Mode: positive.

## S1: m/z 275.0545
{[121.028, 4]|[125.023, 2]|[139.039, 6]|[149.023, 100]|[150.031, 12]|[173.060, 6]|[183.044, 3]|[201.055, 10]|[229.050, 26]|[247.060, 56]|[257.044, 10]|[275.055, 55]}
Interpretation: Fragment formulas: 247.060 C13H11O5+, 149.023 C8H5O3+. The ion is C14H11O6+. RT = 143 s

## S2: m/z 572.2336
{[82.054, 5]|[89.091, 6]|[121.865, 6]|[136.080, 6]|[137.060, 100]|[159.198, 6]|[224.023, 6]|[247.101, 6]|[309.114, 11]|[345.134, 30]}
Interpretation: C26H38NO13+; most likely C26H34O13 as [M+NH4]+. No structure assigned. Another ion of the same compound would help confirm this. RT = 148 s

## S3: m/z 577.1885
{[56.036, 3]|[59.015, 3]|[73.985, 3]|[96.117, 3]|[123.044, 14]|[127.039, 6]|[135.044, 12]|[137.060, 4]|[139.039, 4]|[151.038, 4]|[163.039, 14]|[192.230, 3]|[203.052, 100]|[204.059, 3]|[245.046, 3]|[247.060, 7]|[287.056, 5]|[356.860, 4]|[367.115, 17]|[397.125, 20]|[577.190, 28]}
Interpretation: Assigned ions: 397.125 C20H22NaO7+, 367.115 C19H20NaO6+, 203.052 C6H12NaO6+, 163.039 C9H7O3+, 135.044 C8H7O2+, 123.044 C7H7O2+. C26H34NaO13+; most likely C26H34O13 as [M+Na]+. No structure assigned. RT = 145 s

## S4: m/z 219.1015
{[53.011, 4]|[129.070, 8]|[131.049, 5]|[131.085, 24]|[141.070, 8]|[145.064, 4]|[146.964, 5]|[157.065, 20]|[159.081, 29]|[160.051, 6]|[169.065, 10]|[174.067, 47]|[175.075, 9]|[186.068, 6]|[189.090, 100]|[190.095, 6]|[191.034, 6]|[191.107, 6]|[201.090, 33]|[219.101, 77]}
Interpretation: The ion is C13H15O3+. RT = 146 s

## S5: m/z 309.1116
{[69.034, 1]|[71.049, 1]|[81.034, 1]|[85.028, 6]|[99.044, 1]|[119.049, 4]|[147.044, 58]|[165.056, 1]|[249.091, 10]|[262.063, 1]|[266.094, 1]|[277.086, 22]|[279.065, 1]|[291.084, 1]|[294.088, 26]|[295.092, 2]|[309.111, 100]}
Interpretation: Main product ions: 277.086 C18H13O3+, 249.091 C17H13O2+, 147.044 C9H7O2+. The ion is C19H17O4+. RT = 145 s

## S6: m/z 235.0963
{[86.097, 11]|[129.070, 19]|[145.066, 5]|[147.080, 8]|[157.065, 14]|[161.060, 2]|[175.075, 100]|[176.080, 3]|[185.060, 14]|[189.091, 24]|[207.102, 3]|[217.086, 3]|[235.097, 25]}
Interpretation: Formula only (level 4): C13H14O4, [M+H]+. RT = 149 s

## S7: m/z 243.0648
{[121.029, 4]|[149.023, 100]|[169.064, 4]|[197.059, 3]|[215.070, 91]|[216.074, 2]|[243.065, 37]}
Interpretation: The ion is C14H11O4+. RT = 138 s

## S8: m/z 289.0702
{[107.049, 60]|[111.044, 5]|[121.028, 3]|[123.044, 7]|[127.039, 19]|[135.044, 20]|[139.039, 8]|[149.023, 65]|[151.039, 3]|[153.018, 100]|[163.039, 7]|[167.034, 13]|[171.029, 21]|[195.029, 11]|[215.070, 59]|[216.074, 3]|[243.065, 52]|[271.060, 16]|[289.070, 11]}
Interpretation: Neutral formula C15H12O6 ([M+H]+); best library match Dihydrokaempferol, SMILES O=C1c2c(O)cc(O)cc2OC(c2ccc(O)cc2)C1O. Regioisomers cannot be ruled out by MS2. RT = 142 s

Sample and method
Organism or sample type: Mus musculus
Instrument: Q Exactive
Run details: latitude and longitude as deposited: 40.10 N, 107.25 W; treatment: heat-killed Mycobacterium vaccae immunization (vs vehicle); material: feces; social defeat: SD; method: C18 reverse phase, positive mode, Q Exactive; time: day -1; setting: chronic disruption of rhythms; strain: C57BL/6N
Study: ONR Primary - Stool
